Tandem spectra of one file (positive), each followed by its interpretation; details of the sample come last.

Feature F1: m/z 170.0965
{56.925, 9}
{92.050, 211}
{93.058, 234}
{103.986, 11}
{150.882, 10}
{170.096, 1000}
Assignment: The ion is C12H12N+. Likely class: Benzene and substituted derivatives. Observed at 0.0 min.
Peak formulas, by exact mass: 92.050 = C6H6N+ (C6H6 lost); 93.058 = C6H7N+•; 170.096 = precursor

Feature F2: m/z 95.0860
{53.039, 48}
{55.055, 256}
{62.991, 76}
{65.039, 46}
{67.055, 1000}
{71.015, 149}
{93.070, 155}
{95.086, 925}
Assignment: The ion is C7H11+. Observed at 0.0 min.
Peak formulas, by exact mass: 53.039 = C4H5+ (C3H6 lost); 55.055 = C4H7+ (C3H4 lost); 65.039 = C5H5+ (C2H6 lost); 67.055 = C5H7+ (C2H4 lost); 95.086 = precursor
Ranked candidates for C7H12O [M+H-H2O]+: 2E,4Z-Heptadien-1-ol, CCC=CC=CCO 0.13; not listed 0.87

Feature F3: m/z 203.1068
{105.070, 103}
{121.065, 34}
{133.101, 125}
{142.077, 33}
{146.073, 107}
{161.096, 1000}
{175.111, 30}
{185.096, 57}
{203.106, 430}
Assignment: The ion is C13H15O2+. Observed at 0.0 min.
Peak formulas, by exact mass: 105.070 = C8H9+ (C5H6O2 lost); 133.101 = C10H13+ (C3H2O2 lost); 146.073 = C10H10O+•; 161.096 = C11H13O+ (C2H2O lost); 185.096 = C13H13O+ (H2O lost); 203.106 = precursor

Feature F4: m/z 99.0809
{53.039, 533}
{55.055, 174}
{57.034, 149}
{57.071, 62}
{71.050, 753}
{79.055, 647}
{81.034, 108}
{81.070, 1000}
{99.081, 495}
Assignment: Ion C6H11O+, likely [M+H]+ of C6H10O; structure open. Likely class: Organooxygen compounds. Observed at 0.1 min.
Peak formulas, by exact mass: 53.039 = C4H5+ (C2H6O lost); 55.055 = C4H7+ (C2H4O lost); 57.034 = C3H5O+ (C3H6 lost); 57.071 = C4H9+ (C2H2O lost); 71.050 = C4H7O+ (C2H4 lost); 81.070 = C6H9+ (H2O lost); 99.081 = precursor
Ranked candidates for C6H10O [M+H]+: hexenal, CCCC=CC=O 0.32; Cyclohexanone, O=C1CCCCC1 0.13; 4-hexen-3-one, CC=CC(=O)CC 0.04; not listed 0.51

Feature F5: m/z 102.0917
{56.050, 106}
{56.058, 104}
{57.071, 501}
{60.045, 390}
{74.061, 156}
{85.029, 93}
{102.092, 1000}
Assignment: The ion is C5H12NO+. Observed at 0.1 min.
Peak formulas, by exact mass: 56.050 = C3H6N+ (C2H6O lost); 57.071 = C4H9+ (CH3NO lost); 60.045 = C2H6NO+ (C3H6 lost); 74.061 = C3H8NO+ (C2H4 lost); 102.092 = precursor

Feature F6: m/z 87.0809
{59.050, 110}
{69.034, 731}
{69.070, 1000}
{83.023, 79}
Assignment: Ion C5H11O+, likely [M+H]+ of C5H10O; structure open. Likely class: Organooxygen compounds. Observed at 0.1 min.
Peak formulas, by exact mass: 59.050 = C3H7O+ (C2H4 lost); 69.070 = C5H9+ (H2O lost)
Ranked candidates for C5H10O [M+H]+: 2-methyl-3-buten-2-ol, C=CC(C)(C)O 0.36; Cyclopentanol, OC1CCCC1 0.08; 2-Pentanone, CCCC(C)=O 0.03; Isovaleraldehyde, CC(C)CC=O 0.03; 2-methylbutanal, CCC(C)C=O 0.03; not listed 0.47

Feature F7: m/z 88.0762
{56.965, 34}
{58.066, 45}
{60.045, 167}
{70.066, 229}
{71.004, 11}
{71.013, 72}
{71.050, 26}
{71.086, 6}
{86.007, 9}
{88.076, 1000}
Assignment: Ion C4H10NO+, likely [M+H]+ of C4H9NO; structure open. Observed at 0.3 min.
Peak formulas, by exact mass: 58.066 = C3H8N+ (CH2O lost); 60.045 = C2H6NO+ (C2H4 lost); 70.066 = C4H8N+ (H2O lost); 71.050 = C4H7O+ (NH3 lost); 88.076 = precursor
Ranked candidates for C4H9NO [M+H]+: N-ethylacetamide, CCNC(C)=O 0.43; 3-methylazetidin-2-ol, CC1CNC1O 0.06; 1-methylazetidin-2-ol, CN1CCC1O 0.06; 2-methylazetidin-2-ol, CC1(O)CCN1 0.04; not listed 0.41

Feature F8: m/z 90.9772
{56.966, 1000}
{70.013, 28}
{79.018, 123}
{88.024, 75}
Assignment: No confident match or formula. Observed at 0.6 min.

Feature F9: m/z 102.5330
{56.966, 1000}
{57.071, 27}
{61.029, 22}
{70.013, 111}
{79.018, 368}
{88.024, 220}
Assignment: Unknown. Observed at 0.6 min.

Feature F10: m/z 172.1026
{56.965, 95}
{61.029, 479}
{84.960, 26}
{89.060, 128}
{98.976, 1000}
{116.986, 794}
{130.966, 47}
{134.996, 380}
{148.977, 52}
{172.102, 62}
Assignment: No annotation. Observed at 0.7 min.

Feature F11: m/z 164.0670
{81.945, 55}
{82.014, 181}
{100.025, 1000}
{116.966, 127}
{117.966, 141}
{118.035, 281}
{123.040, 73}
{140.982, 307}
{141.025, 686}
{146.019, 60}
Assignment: No annotation. Observed at 2.6 min.

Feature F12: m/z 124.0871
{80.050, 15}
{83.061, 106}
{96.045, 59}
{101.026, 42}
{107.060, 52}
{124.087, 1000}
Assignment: The ion is C6H10N3+. Likely class: Diazines. Observed at 2.8 min.
Peak formulas, by exact mass: 80.050 = C5H6N+ (CH4N2 lost); 83.061 = C4H7N2+ (C2H3N lost); 107.060 = C6H7N2+ (NH3 lost); 124.087 = precursor

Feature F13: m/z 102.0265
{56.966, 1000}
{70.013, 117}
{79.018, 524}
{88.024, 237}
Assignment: No annotation. Observed at 3.0 min.

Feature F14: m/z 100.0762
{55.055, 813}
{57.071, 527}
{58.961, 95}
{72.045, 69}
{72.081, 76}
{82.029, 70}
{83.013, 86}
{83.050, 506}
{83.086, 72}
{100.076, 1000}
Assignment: The ion is C5H10NO+. Observed at 3.6 min.
Peak formulas, by exact mass: 55.055 = C4H7+ (CH3NO lost); 57.071 = C4H9+ (HNCO lost); 72.045 = C3H6NO+ (C2H4 lost); 72.081 = C4H10N+ (CO lost); 83.050 = C5H7O+ (NH3 lost); 100.076 = precursor

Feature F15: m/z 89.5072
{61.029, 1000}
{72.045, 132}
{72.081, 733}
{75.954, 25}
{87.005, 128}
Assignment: No annotation. Observed at 3.6 min.

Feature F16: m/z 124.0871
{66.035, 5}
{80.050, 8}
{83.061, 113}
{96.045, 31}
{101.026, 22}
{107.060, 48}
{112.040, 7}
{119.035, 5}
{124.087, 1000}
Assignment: The ion is C6H10N3+. Likely class: Diazines. Observed at 3.8 min.
Peak formulas, by exact mass: 66.035 = C4H4N+ (C2H6N2 lost); 80.050 = C5H6N+ (CH4N2 lost); 83.061 = C4H7N2+ (C2H3N lost); 107.060 = C6H7N2+ (NH3 lost); 124.087 = precursor

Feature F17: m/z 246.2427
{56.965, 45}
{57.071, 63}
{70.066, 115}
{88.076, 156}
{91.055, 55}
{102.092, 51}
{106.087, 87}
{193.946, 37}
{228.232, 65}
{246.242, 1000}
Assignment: The ion is C14H32NO2+. Observed at 4.5 min.
Peak formulas, by exact mass: 57.071 = C4H9+ (C10H23NO2 lost); 228.232 = C14H30NO+ (H2O lost); 246.242 = precursor

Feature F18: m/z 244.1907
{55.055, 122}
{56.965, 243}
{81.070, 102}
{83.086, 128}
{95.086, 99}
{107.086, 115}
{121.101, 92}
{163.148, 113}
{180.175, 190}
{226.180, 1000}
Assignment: Ion C13H26NO3+, likely [M+H]+ of C13H25NO3; structure open. Likely class: Fatty Acyls. Observed at 4.5 min.
Peak formulas, by exact mass: 55.055 = C4H7+ (C9H19NO3 lost); 81.070 = C6H9+ (C7H17NO3 lost); 83.086 = C6H11+ (C7H15NO3 lost); 95.086 = C7H11+ (C6H15NO3 lost); 107.086 = C8H11+ (C5H15NO3 lost); 121.101 = C9H13+ (C4H13NO3 lost); 163.148 = C12H19+ (CH7NO3 lost); 180.175 = C12H22N+ (CH2O2 + H2O lost); 226.180 = C13H24NO2+ (H2O lost)
Ranked candidates for C13H25NO3 [M+H]+: 13-amino-13-oxotridecanoic acid, NC(=O)CCCCCCCCCCCC(=O)O (in silico) 0.21; not listed 0.79

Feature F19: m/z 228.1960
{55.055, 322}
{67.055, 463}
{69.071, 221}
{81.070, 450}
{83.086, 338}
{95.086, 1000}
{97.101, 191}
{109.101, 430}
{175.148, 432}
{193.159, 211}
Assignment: The ion is C13H26NO2+. Observed at 4.8 min.
Peak formulas, by exact mass: 55.055 = C4H7+ (C9H19NO2 lost); 67.055 = C5H7+ (C8H19NO2 lost); 69.071 = C5H9+ (C8H17NO2 lost); 81.070 = C6H9+ (C7H17NO2 lost); 83.086 = C6H11+ (C7H15NO2 lost); 95.086 = C7H11+ (C6H15NO2 lost); 97.101 = C7H13+ (C6H13NO2 lost); 109.101 = C8H13+ (C5H13NO2 lost); 175.148 = C13H19+ (2 H2O + NH3 lost); 193.159 = C13H21O+ (H2O + NH3 lost)

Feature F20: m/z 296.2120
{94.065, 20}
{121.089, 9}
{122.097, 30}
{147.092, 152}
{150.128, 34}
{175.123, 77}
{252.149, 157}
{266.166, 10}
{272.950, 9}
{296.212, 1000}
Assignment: Ion C19H26N3+, likely [M+H]+ of C19H25N3; structure open. Observed at 4.9 min.
Peak formulas, by exact mass: 94.065 = C6H8N+; 122.097 = C8H12N+ (C11H14N2 lost); 147.092 = C9H11N2+ (C10H15N lost); 150.128 = C10H16N+ (C9H10N2 lost); 175.123 = C11H15N2+ (C8H11N lost); 252.149 = C16H18N3+ (C3H8 lost); 266.166 = C17H20N3+ (C2H6 lost); 296.212 = precursor
Ranked candidates for C19H25N3 [M+H]+: CCNc1ccc(C(=N)c2ccc(N(CC)CC)cc2)cc1 (in silico) 0.17; CCN(CC)c1ccc(C(=N)c2ccc(N(C)C)cc2)cc1 0.11; not listed 0.72

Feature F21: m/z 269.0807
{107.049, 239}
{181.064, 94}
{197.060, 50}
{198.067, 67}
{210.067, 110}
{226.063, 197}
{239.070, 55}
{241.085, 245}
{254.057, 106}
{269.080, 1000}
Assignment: The ion is C16H13O4+. Observed at 4.9 min.
Peak formulas, by exact mass: 107.049 = C7H7O+ (C9H6O3 lost); 181.064 = C13H9O+ (C3H4O3 lost); 197.060 = C13H9O2+ (C3H4O2 lost); 198.067 = C13H10O2+•; 210.067 = C14H10O2+•; 226.063 = C14H10O3+•; 239.070 = C15H11O3+ (CH2O lost); 241.085 = C15H13O3+ (CO lost); 254.057 = C15H10O4+•; 269.080 = precursor

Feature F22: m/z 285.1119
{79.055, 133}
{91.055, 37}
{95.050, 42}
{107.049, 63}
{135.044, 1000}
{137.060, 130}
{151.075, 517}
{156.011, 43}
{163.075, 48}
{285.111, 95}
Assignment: The ion is C17H17O4+. Observed at 5.2 min.
Peak formulas, by exact mass: 79.055 = C6H7+; 95.050 = C6H7O+ (C11H10O3 lost); 107.049 = C7H7O+ (C10H10O3 lost); 135.044 = C8H7O2+ (C9H10O2 lost); 137.060 = C8H9O2+ (C9H8O2 lost); 151.075 = C9H11O2+ (C8H6O2 lost); 163.075 = C10H11O2+ (C7H6O2 lost); 285.111 = precursor

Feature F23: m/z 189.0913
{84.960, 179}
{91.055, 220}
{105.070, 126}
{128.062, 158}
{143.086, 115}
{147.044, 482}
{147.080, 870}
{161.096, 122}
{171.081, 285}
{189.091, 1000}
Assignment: The ion is C12H13O2+. Observed at 5.3 min.
Peak formulas, by exact mass: 91.055 = C7H7+ (C5H6O2 lost); 105.070 = C8H9+ (C4H4O2 lost); 128.062 = C10H8+•; 143.086 = C11H11+ (CH2O2 lost); 147.044 = C9H7O2+ (C3H6 lost); 147.080 = C10H11O+ (C2H2O lost); 161.096 = C11H13O+ (CO lost); 171.081 = C12H11O+ (H2O lost); 189.091 = precursor

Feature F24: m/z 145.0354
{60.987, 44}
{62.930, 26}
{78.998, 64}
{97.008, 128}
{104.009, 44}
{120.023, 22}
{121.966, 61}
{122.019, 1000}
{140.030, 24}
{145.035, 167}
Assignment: Not annotated. Observed at 5.3 min.

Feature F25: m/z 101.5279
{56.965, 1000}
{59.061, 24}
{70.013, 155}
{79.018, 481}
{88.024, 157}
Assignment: Unassigned. Observed at 5.4 min.

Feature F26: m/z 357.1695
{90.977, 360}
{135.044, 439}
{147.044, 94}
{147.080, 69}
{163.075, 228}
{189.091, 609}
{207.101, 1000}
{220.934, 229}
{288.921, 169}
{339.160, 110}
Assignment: The ion is C21H25O5+. Observed at 5.4 min.
Peak formulas, by exact mass: 135.044 = C8H7O2+; 147.044 = C9H7O2+; 147.080 = C10H11O+; 163.075 = C10H11O2+ (C11H14O3 lost); 189.091 = C12H13O2+ (C9H12O3 lost); 207.101 = C12H15O3+ (C9H10O2 lost); 339.160 = C21H23O4+ (H2O lost)

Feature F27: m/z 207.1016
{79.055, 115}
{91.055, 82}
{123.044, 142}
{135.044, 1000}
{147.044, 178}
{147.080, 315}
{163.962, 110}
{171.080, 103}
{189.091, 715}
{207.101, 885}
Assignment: The ion is C12H15O3+. Observed at 5.5 min.
Peak formulas, by exact mass: 79.055 = C6H7+ (C6H8O3 lost); 91.055 = C7H7+ (C5H8O3 lost); 123.044 = C7H7O2+ (C5H8O lost); 135.044 = C8H7O2+ (C4H8O lost); 147.044 = C9H7O2+ (C3H8O lost); 147.080 = C10H11O+ (C2H4O2 lost); 171.080 = C12H11O+ (2 H2O lost); 189.091 = C12H13O2+ (H2O lost); 207.101 = precursor

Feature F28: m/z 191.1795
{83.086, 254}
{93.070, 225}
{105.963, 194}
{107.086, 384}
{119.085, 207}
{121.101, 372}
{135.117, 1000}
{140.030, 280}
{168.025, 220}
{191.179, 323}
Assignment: The ion is C14H23+. Observed at 5.6 min.
Peak formulas, by exact mass: 83.086 = C6H11+ (C8H12 lost); 93.070 = C7H9+ (C7H14 lost); 107.086 = C8H11+ (C6H12 lost); 119.085 = C9H11+ (C5H12 lost); 121.101 = C9H13+ (C5H10 lost); 135.117 = C10H15+ (C4H8 lost); 191.179 = precursor

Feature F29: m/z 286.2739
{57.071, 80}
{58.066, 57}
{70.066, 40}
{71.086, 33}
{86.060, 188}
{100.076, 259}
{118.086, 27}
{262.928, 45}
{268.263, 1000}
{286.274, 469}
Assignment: Ion C17H36NO2+, likely [M+H]+ of C17H35NO2; structure open. Observed at 5.6 min.
Peak formulas, by exact mass: 57.071 = C4H9+; 58.066 = C3H8N+; 70.066 = C4H8N+; 86.060 = C4H8NO+; 100.076 = C5H10NO+ (C12H26O lost); 268.263 = C17H34NO+ (H2O lost); 286.274 = precursor

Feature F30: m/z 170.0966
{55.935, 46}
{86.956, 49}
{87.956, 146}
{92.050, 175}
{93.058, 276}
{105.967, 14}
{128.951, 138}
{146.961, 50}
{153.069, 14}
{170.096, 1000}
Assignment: The ion is C12H12N+. Likely class: Benzene and substituted derivatives. Observed at 5.7 min.
Peak formulas, by exact mass: 92.050 = C6H6N+ (C6H6 lost); 93.058 = C6H7N+•; 170.096 = precursor

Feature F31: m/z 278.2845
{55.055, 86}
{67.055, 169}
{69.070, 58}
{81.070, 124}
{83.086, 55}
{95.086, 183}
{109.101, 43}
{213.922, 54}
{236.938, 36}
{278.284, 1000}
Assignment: Ion C19H36N+, likely [M+H]+ of C19H35N; structure open. Observed at 5.8 min.
Peak formulas, by exact mass: 55.055 = C4H7+; 67.055 = C5H7+; 69.070 = C5H9+; 81.070 = C6H9+ (C13H27N lost); 83.086 = C6H11+ (C13H25N lost); 95.086 = C7H11+ (C12H25N lost); 109.101 = C8H13+ (C11H23N lost); 278.284 = precursor
Ranked candidates for C19H35N [M+H]+: 277D 2,5-Pyrrolidine trans, C=CCCCCCCCC1CCC(CCCCC=C)N1 0.30; C=CCCCCCCCC1CCC2CCCCC(C)N12 0.09; Perhexiline, C1CCC(C(CC2CCCCN2)C2CCCCC2)CC1 0.06; not listed 0.55

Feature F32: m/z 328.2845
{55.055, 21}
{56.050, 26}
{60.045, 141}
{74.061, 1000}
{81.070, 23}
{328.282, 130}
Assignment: The ion is C19H38NO3+. Observed at 6.0 min.
Peak formulas, by exact mass: 60.045 = C2H6NO+; 74.061 = C3H8NO+; 328.282 = precursor

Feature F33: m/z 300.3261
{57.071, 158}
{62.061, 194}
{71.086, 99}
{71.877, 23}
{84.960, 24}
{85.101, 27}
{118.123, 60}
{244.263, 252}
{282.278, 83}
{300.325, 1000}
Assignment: Ion C19H42NO+, likely [M+H]+ of C19H41NO; structure open. Likely class: Organonitrogen compounds. Observed at 6.0 min.
Peak formulas, by exact mass: 57.071 = C4H9+; 62.061 = C2H8NO+; 71.086 = C5H11+; 85.101 = C6H13+; 118.123 = C6H16NO+ (C13H26 lost); 244.263 = C15H34NO+ (C4H8 lost); 300.325 = precursor

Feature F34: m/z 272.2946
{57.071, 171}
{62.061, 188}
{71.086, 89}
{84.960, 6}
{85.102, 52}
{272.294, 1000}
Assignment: Ion C17H38NO+, likely [M+H]+ of C17H37NO; structure open. Observed at 6.1 min.
Peak formulas, by exact mass: 57.071 = C4H9+; 62.061 = C2H8NO+; 71.086 = C5H11+; 85.102 = C6H13+ (C11H25NO lost); 272.294 = precursor
Ranked candidates for C17H37NO [M+H]+: CCCCCCCCCCCCCC(C)NCCO (in silico) 0.12; 2-pentadecoxyethanamine, CCCCCCCCCCCCCCCOCCN 0.10; not listed 0.78

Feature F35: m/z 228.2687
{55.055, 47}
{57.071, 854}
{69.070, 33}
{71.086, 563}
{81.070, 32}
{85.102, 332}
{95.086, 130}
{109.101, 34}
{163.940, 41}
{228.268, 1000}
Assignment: The ion is C15H34N+. Likely class: Organonitrogen compounds. Observed at 6.1 min.
Peak formulas, by exact mass: 55.055 = C4H7+ (C11H27N lost); 57.071 = C4H9+ (C11H25N lost); 71.086 = C5H11+ (C10H23N lost); 85.102 = C6H13+ (C9H21N lost); 228.268 = precursor

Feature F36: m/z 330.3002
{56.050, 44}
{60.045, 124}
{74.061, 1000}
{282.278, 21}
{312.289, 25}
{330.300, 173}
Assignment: The ion is C19H40NO3+. Observed at 6.2 min.
Peak formulas, by exact mass: 56.050 = C3H6N+; 60.045 = C2H6NO+; 74.061 = C3H8NO+; 330.300 = precursor

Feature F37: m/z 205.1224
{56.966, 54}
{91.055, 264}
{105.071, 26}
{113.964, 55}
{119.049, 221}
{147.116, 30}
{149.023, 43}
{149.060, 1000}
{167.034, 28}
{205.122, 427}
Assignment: The ion is C13H17O2+. Observed at 6.2 min.
Peak formulas, by exact mass: 91.055 = C7H7+ (C6H10O2 lost); 119.049 = C8H7O+ (C5H10O lost); 149.060 = C9H9O2+ (C4H8 lost); 205.122 = precursor

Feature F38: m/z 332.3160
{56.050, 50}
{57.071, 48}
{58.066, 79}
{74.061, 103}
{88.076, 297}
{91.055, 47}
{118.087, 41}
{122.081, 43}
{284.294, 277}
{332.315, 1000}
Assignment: The ion is C19H42NO3+. Likely class: Organonitrogen compounds. Observed at 6.3 min.
Peak formulas, by exact mass: 56.050 = C3H6N+; 57.071 = C4H9+; 58.066 = C3H8N+; 74.061 = C3H8NO+; 88.076 = C4H10NO+; 91.055 = C7H7+; 118.087 = C5H12NO2+; 122.081 = C4H12NO3+; 284.294 = C18H38NO+ (CH4O2 lost); 332.315 = precursor
Ranked candidates for C19H42NO3 [M]+: CCCCCCCCCCCCCCC[N+](O)(CCO)CCO (in silico) 0.14; not listed 0.86

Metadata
MS platform: Q Exactive Plus
State: OK
Material: backyard soil
Method: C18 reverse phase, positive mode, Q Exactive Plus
Setting: city: Norman
Extract: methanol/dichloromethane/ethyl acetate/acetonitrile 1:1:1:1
Study: Universtiy of Oklahoma USA soils 2019
